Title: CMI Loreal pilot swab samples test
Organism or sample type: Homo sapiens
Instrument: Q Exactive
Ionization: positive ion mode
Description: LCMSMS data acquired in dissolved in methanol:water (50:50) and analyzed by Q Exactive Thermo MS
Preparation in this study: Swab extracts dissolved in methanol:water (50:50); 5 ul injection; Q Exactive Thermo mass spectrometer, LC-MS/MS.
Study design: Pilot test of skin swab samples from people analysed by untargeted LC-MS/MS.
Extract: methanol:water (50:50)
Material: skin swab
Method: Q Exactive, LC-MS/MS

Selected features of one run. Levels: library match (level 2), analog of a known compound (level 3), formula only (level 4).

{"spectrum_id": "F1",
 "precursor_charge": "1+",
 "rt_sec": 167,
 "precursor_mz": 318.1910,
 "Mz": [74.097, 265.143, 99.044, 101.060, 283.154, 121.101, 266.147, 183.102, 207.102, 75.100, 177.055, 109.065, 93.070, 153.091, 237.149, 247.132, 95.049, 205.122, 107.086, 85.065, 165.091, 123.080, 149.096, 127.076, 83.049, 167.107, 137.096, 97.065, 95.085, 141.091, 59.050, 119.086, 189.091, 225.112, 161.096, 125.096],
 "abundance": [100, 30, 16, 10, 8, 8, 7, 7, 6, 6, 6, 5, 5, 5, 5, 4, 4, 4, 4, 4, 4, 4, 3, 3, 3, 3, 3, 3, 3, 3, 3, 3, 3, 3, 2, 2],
 "annotation": ["", "C15H21O4+ (2 H2O + NH3 lost)", "C5H7O2+", "C5H9O2+", "C15H23O5+ (H2O + NH3 lost)", "C9H13+", "", "C10H15O3+", "C12H15O3+", "", "", "C7H9O+", "C7H9+", "C9H13O2+", "C14H21O3+ (CH7NO3 lost)", "C15H19O3+ (H9NO3 lost)", "C6H7O+", "C13H17O2+", "", "", "", "", "", "", "", "", "", "", "", "", "", "", "", "", "", ""]}
ID: Composition C15H28NO6+; not identified further. Estimated probability 0.98.

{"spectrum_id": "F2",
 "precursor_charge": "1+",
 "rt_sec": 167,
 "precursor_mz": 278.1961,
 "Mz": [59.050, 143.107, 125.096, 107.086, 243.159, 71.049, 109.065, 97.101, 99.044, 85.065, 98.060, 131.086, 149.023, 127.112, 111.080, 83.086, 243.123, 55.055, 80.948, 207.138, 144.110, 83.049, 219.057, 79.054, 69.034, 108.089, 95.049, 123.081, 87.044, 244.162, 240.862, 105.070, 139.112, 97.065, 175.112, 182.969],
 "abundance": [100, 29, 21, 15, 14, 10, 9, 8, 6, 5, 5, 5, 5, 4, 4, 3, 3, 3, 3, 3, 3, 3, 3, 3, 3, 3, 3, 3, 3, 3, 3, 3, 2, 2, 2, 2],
 "annotation": ["C3H7O+", "C8H15O2+", "C8H13O+", "C8H11+", "C13H23O4+ (H2O + NH3 lost)", "C4H7O+", "C7H9O+", "C7H13+", "C5H7O2+", "C5H9O+", "", "C10H11+", "", "C8H15O+", "", "", "", "", "", "", "", "", "", "", "", "", "", "", "", "", "", "", "", "", "", ""]}
ID: Ion C13H28NO5+, likely [M+NH4]+ of C13H24O5; structure open. Estimated probability 0.97.

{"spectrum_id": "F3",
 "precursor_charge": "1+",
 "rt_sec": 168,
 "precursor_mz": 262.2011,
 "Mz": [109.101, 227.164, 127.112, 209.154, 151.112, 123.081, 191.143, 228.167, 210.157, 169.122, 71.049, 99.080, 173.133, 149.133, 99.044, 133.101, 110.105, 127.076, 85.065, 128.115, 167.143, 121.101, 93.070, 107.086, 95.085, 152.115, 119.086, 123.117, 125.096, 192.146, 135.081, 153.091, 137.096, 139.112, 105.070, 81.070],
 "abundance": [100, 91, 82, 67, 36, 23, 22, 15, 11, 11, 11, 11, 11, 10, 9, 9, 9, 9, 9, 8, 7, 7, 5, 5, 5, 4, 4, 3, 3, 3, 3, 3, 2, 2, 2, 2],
 "annotation": ["C8H13+", "C13H23O3+ (H2O + NH3 lost)", "C8H15O+", "C13H21O2+ (2 H2O + NH3 lost)", "C10H15O+", "C8H11O+", "C13H19O+ (H9NO3 lost)", "", "", "C10H17O2+ (C3H11NO2 lost)", "C4H7O+", "C6H11O+", "C13H17+ (H11NO4 lost)", "C11H17+", "C5H7O2+", "C10H13+", "", "C7H11O2+", "C5H9O+", "", "C11H19O+ (C2H9NO3 lost)", "C9H13+", "C7H9+", "C8H11+", "C7H11+", "", "", "", "", "", "", "", "", "", "", ""]}
ID: Ion C13H28NO4+, likely [M+NH4]+ of C13H24O4; structure open. Estimated probability 0.99.
Possible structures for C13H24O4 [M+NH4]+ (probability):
  0.11 CC(=O)CCC(O)C1(C)CCC(C(C)(C)O)O1
  0.89 not listed

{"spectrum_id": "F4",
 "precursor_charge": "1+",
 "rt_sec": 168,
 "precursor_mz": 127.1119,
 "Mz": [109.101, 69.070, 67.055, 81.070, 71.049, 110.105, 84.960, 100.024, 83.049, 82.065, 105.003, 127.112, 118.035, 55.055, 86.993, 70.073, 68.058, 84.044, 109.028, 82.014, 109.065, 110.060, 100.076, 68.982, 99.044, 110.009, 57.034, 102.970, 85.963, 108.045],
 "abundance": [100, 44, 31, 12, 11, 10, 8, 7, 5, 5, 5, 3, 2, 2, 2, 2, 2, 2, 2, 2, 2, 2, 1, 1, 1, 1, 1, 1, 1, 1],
 "annotation": ["C8H13+ (H2O lost)", "C5H9+ (C3H6O lost)", "C5H7+ (C3H8O lost)", "C6H9+ (C2H6O lost)", "C4H7O+ (C4H8 lost)", "", "", "", "C5H7O+ (C3H8 lost)", "", "", "precursor", "", "", "", "", "", "", "", "", "", "", "", "", "", "", "", "", "", ""]}
ID: Composition C8H15O+; not identified further. Estimated probability 1.00.
Possible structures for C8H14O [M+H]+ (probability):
  0.32 sulcatone, CC(=O)CCC=C(C)C
  0.05 5-Octen-2-one, CCC=CCCC(C)=O
  0.05 5-Methyl-5-hepten-2-one, CC=C(C)CCC(C)=O
  0.58 not listed

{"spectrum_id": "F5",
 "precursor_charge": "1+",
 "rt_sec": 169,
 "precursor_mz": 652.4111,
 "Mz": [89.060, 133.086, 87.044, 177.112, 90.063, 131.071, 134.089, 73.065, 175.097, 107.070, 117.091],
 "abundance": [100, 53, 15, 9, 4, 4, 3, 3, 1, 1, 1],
 "annotation": ["C4H9O2+", "C6H13O3+", "C4H7O2+", "C8H17O4+", "", "C6H11O3+", "", "C4H9O+", "C8H15O4+", "", "C6H13O2+"]}
ID: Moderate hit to HO-PEG14-OH, C(CO)OCCOCCOCCOCCOCCOCCOCCOCCOCCOCCOCCOCCOCCO; C28H58O15 as [M+NH4]+. The formula is firmer than the structure.

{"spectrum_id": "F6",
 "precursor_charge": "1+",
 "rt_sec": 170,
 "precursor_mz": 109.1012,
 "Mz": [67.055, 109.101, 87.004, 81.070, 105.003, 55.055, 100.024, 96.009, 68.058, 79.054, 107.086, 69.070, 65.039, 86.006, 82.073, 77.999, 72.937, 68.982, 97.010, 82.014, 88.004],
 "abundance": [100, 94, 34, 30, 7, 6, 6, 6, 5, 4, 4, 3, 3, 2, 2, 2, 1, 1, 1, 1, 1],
 "annotation": ["C5H7+ (C3H6 lost)", "precursor", "", "C6H9+ (C2H4 lost)", "", "C4H7+ (C4H6 lost)", "", "", "", "C6H7+ (C2H6 lost)", "", "", "", "", "", "", "", "", "", "", ""]}
ID: Composition C8H13+; not identified further. Estimated probability 1.00.

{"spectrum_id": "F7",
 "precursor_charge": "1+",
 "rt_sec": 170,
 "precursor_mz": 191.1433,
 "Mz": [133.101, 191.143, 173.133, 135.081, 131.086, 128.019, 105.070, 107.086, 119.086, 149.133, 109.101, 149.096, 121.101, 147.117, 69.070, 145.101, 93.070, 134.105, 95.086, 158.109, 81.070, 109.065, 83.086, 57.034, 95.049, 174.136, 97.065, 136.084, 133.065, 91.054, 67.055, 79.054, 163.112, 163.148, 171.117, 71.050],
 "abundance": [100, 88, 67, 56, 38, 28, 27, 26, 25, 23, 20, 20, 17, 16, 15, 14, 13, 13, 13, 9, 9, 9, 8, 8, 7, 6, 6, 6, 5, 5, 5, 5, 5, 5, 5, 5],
 "annotation": ["C10H13+ (C3H6O lost)", "precursor", "C13H17+ (H2O lost)", "C9H11O+ (C4H8 lost)", "C10H11+ (C3H8O lost)", "", "C8H9+ (C5H10O lost)", "C8H11+ (C5H8O lost)", "C9H11+ (C4H8O lost)", "C11H17+ (C2H2O lost)", "C8H13+ (C5H6O lost)", "C10H13O+ (C3H6 lost)", "C9H13+ (C4H6O lost)", "C11H15+ (C2H4O lost)", "C5H9+", "C11H13+ (C2H6O lost)", "C7H9+ (C6H10O lost)", "", "C7H11+ (C6H8O lost)", "", "C6H9+", "C7H9O+ (C6H10 lost)", "C6H11+", "C3H5O+", "C6H7O+ (C7H12 lost)", "", "C6H9O+ (C7H10 lost)", "", "C9H9O+ (C4H10 lost)", "C7H7+", "C5H7+", "C6H7+", "C11H15O+ (C2H4 lost)", "C12H19+ (CO lost)", "", "C4H7O+"]}
ID: Composition C13H19O+; not identified further. Estimated probability 1.00.

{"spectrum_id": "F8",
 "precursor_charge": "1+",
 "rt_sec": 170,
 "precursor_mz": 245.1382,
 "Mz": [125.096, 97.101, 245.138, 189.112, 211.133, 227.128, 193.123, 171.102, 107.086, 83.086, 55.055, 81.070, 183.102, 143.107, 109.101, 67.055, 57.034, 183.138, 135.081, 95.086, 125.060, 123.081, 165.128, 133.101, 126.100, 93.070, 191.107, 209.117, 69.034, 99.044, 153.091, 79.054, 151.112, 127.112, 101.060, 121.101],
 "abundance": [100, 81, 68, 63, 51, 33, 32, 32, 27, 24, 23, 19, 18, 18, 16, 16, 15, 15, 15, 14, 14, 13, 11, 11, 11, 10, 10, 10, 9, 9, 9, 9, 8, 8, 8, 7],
 "annotation": ["C8H13O+", "C7H13+", "precursor", "C9H17O4+ (C3H4O lost)", "", "C12H19O4+ (H2O lost)", "", "C9H15O3+ (C3H6O2 lost)", "C8H11+", "C6H11+", "C4H7+", "C6H9+", "C10H15O3+ (C2H6O2 lost)", "C8H15O2+", "C8H13+", "C5H7+", "C3H5O+", "C11H19O2+ (CH2O3 lost)", "C9H11O+", "C7H11+", "C7H9O2+", "C8H11O+", "C11H17O+ (CH4O4 lost)", "C10H13+", "", "C7H9+", "C12H15O2+ (3 H2O lost)", "C12H17O3+ (2 H2O lost)", "C4H5O+", "C5H7O2+", "C9H13O2+ (C3H8O3 lost)", "C6H7+", "C10H15O+ (C2H6O4 lost)", "C8H15O+", "C5H9O2+", "C9H13+"]}
ID: Composition C12H21O5+; not identified further. Estimated probability 1.00.

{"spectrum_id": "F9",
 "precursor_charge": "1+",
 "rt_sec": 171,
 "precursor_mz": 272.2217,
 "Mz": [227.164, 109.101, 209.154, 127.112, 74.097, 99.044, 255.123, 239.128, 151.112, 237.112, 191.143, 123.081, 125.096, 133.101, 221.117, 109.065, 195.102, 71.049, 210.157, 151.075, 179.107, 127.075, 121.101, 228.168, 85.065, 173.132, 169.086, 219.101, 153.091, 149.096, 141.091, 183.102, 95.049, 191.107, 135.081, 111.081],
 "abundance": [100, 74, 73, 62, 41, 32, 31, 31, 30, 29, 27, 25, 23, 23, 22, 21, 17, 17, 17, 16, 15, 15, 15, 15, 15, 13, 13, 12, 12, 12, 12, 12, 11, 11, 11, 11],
 "annotation": ["C13H23O3+ (C2H7N lost)", "C8H13+", "C13H21O2+ (C2H9NO lost)", "C8H15O+", "", "C5H7O2+", "", "", "", "", "C13H19O+ (C2H11NO2 lost)", "C8H11O+", "C8H13O+", "C10H13+", "", "C7H9O+", "", "C4H7O+", "", "", "", "C7H11O2+", "C9H13+", "", "C5H9O+", "C13H17+ (C2H13NO3 lost)", "", "", "", "C10H13O+", "C8H13O2+", "", "C6H7O+", "", "C9H11O+", "C7H11O+"]}
ID: Composition C15H30NO3+; not identified further. Estimated probability 0.99.

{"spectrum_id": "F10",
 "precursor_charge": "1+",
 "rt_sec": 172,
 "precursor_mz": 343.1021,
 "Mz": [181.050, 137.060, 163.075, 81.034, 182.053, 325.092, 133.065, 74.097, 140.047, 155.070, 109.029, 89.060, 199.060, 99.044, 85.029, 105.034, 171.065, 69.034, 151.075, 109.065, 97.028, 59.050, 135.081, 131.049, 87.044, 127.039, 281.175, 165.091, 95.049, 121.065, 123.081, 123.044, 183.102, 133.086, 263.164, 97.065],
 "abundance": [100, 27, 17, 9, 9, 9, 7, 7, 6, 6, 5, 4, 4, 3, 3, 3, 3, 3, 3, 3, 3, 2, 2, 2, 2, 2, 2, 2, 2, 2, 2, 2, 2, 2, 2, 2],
 "annotation": ["C9H9O4+", "C8H9O2+", "C10H11O2+", "C5H5O+", "", "C15H17O8+ (H2O lost)", "C9H9O+", "", "", "C8H11O3+", "C6H5O2+", "C4H9O2+", "C9H11O5+", "", "", "", "", "", "", "", "", "", "", "", "", "", "", "", "", "", "", "", "", "", "", ""]}
ID: Composition C15H19O9+; not identified further. Estimated probability 1.00.

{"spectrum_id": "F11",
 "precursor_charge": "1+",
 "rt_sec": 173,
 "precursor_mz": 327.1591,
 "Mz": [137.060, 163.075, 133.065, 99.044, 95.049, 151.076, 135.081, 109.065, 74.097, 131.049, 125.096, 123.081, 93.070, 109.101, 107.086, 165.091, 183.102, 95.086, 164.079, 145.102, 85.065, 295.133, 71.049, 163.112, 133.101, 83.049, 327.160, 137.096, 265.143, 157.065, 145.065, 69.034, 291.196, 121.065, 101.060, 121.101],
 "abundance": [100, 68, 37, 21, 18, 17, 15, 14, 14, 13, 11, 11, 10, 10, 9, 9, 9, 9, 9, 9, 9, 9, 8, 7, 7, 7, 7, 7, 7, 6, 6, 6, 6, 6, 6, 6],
 "annotation": ["C8H9O2+", "C10H11O2+", "C9H9O+", "C5H7O2+", "C6H7O+", "C9H11O2+", "C9H11O+", "C7H9O+", "", "C9H7O+", "C8H13O+", "C8H11O+", "C7H9+", "C8H13+", "C8H11+", "C10H13O2+", "C10H15O3+", "C7H11+", "", "C11H13+", "C5H9O+", "C19H19O3+ (CH4O lost)", "C4H7O+", "C11H15O+", "C10H13+", "C5H7O+", "precursor", "C9H13O+", "", "C11H9O+", "C10H9O+", "C4H5O+", "", "C8H9O+", "C5H9O2+", "C9H13+"]}
ID: Composition C20H23O4+; not identified further. Estimated probability 1.00.
Possible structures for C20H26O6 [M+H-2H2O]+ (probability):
  0.30 Secoisolariciresinol, COc1cc(CC(CO)C(CO)Cc2ccc(O)c(OC)c2)ccc1O
  0.70 not listed

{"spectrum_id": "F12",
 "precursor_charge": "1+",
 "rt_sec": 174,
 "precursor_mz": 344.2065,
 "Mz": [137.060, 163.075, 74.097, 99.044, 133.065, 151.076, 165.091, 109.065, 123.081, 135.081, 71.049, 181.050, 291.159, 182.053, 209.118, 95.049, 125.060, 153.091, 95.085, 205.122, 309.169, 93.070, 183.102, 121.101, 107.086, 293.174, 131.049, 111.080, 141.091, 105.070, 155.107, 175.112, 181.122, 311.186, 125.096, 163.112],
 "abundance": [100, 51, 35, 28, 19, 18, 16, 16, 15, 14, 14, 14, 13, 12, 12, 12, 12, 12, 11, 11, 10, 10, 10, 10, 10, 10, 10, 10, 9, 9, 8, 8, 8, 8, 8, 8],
 "annotation": ["C8H9O2+", "C10H11O2+", "", "C5H7O2+", "C9H9O+", "C9H11O2+", "C10H13O2+", "C7H9O+", "C8H11O+", "C9H11O+", "C4H7O+", "C9H9O4+", "C17H23O4+ (2 H2O + NH3 lost)", "", "C12H17O3+", "C6H7O+", "C7H9O2+", "C9H13O2+", "C7H11+", "", "C17H25O5+ (H2O + NH3 lost)", "C7H9+", "C10H15O3+", "C9H13+", "C8H11+", "", "C9H7O+", "C7H11O+", "C8H13O2+", "C8H9+", "C9H15O2+", "C12H15O+", "C11H17O2+", "", "C8H13O+", "C11H15O+"]}
ID: Composition C17H30NO6+; not identified further. Estimated probability 0.98.

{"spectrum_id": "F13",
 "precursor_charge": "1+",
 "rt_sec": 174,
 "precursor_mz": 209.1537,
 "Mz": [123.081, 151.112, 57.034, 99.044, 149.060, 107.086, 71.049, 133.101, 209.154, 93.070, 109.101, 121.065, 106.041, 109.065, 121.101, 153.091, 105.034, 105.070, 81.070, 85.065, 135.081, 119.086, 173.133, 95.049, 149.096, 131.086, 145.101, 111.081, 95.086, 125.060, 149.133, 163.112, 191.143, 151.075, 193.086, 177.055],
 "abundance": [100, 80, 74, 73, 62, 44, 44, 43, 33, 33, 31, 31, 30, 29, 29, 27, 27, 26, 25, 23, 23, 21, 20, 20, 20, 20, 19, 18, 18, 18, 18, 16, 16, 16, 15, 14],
 "annotation": ["C8H11O+ (C5H10O lost)", "C10H15O+ (C3H6O lost)", "C3H5O+", "C5H7O2+", "", "C8H11+", "C4H7O+", "C10H13+ (C3H8O2 lost)", "precursor", "C7H9+", "C8H13+", "C8H9O+ (C5H12O lost)", "C7H6O+•", "C7H9O+", "C9H13+ (C4H8O2 lost)", "C9H13O2+ (C4H8 lost)", "C7H5O+", "C8H9+", "C6H9+", "C5H9O+", "C9H11O+ (C4H10O lost)", "C9H11+ (C4H10O2 lost)", "C13H17+ (2 H2O lost)", "C6H7O+", "C10H13O+ (C3H8O lost)", "C10H11+ (C3H10O2 lost)", "C11H13+ (C2H8O2 lost)", "C7H11O+ (C6H10O lost)", "C7H11+", "C7H9O2+ (C6H12 lost)", "C11H17+ (C2H4O2 lost)", "C11H15O+ (C2H6O lost)", "C13H19O+ (H2O lost)", "C9H11O2+ (C4H10 lost)", "", ""]}
ID: Composition C13H21O2+; not identified further. Estimated probability 1.00.

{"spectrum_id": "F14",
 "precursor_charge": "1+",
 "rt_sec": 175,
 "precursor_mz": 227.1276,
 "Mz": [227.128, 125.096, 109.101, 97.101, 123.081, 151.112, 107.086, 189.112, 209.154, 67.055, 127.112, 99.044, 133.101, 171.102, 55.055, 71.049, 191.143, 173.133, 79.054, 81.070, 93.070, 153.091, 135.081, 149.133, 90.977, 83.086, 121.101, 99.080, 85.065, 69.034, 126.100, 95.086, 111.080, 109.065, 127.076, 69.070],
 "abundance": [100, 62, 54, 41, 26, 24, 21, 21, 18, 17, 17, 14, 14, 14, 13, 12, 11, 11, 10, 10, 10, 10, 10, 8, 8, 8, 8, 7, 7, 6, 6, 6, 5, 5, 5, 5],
 "annotation": ["precursor", "C8H13O+", "C8H13+", "C7H13+", "C8H11O+", "C10H15O+ (C2H4O3 lost)", "C8H11+", "C9H17O4+ (C3H2 lost)", "", "C5H7+", "C8H15O+", "C5H7O2+", "C10H13+ (C2H6O4 lost)", "C9H15O3+ (C3H4O lost)", "C4H7+", "C4H7O+", "", "", "C6H7+", "C6H9+", "C7H9+", "C9H13O2+ (C3H6O2 lost)", "C9H11O+ (C3H8O3 lost)", "C11H17+ (CH2O4 lost)", "", "C6H11+", "C9H13+", "C6H11O+", "C5H9O+", "C4H5O+", "", "C7H11+", "C7H11O+", "C7H9O+", "C7H11O2+", "C5H9+"]}
ID: Composition C12H19O4+; not identified further. Possibly formed in the source. Estimated probability 0.99.

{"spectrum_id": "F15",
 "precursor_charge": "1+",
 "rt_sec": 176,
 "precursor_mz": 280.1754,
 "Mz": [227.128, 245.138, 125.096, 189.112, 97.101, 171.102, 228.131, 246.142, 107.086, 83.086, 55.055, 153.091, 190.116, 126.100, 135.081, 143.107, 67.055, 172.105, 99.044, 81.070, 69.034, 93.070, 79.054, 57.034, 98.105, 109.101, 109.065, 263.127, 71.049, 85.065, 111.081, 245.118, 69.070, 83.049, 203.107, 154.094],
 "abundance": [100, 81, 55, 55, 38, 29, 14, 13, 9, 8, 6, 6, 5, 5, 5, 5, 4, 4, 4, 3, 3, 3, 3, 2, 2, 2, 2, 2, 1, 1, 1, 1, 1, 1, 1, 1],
 "annotation": ["C12H19O4+ (2 H2O + NH3 lost)", "C12H21O5+ (H2O + NH3 lost)", "C8H13O+", "C9H17O4+ (C3H9NO2 lost)", "C7H13+", "C9H15O3+", "", "", "C8H11+", "C6H11+", "C4H7+", "C9H13O2+", "", "", "C9H11O+", "C8H15O2+", "C5H7+", "", "C5H7O2+", "", "", "", "", "", "", "", "", "", "", "", "", "", "", "", "", ""]}
ID: Ion C12H26NO6+, likely [M+NH4]+ of C12H22O6; structure open. Estimated probability 1.00.

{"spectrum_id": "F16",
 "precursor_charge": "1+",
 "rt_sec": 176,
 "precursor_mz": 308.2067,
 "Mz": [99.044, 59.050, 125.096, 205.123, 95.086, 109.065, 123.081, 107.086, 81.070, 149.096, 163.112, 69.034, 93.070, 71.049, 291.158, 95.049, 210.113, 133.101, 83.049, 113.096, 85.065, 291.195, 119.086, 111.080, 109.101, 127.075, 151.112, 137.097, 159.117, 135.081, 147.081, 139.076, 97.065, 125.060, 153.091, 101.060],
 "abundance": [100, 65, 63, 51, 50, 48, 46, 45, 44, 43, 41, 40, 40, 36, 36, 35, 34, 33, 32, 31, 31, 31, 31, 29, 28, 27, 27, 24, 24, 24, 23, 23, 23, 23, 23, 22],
 "annotation": ["C5H7O2+", "C3H7O+", "C8H13O+", "C13H17O2+", "C7H11+", "C7H9O+", "C8H11O+", "C8H11+", "C6H9+", "C10H13O+", "C11H15O+", "C4H5O+", "C7H9+", "C4H7O+", "", "C6H7O+", "C11H16NO3+ (C3H14O3 lost)", "C10H13+", "C5H7O+", "C7H13O+", "C5H9O+", "", "C9H11+", "C7H11O+", "C8H13+", "C7H11O2+", "C10H15O+", "C9H13O+", "C12H15+", "C9H11O+", "C10H11O+", "C8H11O2+", "C6H9O+", "C7H9O2+", "C9H13O2+", "C5H9O2+"]}
ID: Composition C14H30NO6+; not identified further. Estimated probability 0.93.

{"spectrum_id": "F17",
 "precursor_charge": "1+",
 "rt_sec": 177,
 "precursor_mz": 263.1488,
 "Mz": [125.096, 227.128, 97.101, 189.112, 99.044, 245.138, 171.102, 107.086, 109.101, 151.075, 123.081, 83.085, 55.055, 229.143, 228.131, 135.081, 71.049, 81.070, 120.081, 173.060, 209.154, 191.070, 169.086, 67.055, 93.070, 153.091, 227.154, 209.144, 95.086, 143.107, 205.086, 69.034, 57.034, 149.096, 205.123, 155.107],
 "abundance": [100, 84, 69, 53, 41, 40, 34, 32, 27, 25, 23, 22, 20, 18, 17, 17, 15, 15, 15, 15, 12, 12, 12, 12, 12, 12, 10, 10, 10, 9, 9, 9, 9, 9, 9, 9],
 "annotation": ["C8H13O+", "C12H19O4+ (2 H2O lost)", "C7H13+", "C9H17O4+ (C3H6O2 lost)", "C5H7O2+", "C12H21O5+ (H2O lost)", "C9H15O3+ (C3H8O3 lost)", "C8H11+", "C8H13+", "C9H11O2+", "C8H11O+", "C6H11+", "C4H7+", "", "", "C9H11O+", "C4H7O+", "C6H9+", "", "", "", "", "C9H13O3+ (C3H10O3 lost)", "C5H7+", "C7H9+", "C9H13O2+", "", "", "C7H11+", "C8H15O2+", "", "C4H5O+", "C3H5O+", "C10H13O+", "", "C9H15O2+"]}
ID: Best formula C12H22O6 as [M+H]+; not identified further.

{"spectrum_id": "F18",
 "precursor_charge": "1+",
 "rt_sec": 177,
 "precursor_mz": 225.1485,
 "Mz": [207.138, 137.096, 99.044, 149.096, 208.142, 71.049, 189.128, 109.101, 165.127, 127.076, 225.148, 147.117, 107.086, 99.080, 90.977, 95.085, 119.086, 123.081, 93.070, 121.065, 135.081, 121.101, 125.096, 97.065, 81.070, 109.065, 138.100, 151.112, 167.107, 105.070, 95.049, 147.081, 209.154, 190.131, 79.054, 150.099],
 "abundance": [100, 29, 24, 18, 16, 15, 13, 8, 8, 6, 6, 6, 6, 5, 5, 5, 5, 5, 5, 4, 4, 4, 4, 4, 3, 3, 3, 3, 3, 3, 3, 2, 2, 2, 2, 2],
 "annotation": ["C13H19O2+ (H2O lost)", "C9H13O+ (C4H8O2 lost)", "C5H7O2+", "C10H13O+ (C3H8O2 lost)", "", "C4H7O+", "C13H17O+ (2 H2O lost)", "C8H13+", "C11H17O+ (C2H4O2 lost)", "C7H11O2+ (C6H10O lost)", "precursor", "C11H15+ (C2H6O3 lost)", "C8H11+", "C6H11O+", "", "C7H11+", "C9H11+", "C8H11O+", "C7H9+", "C8H9O+", "C9H11O+ (C4H10O2 lost)", "", "", "", "", "", "", "", "", "", "", "", "", "", "", ""]}
ID: Composition C13H21O3+; not identified further. Estimated probability 1.00.
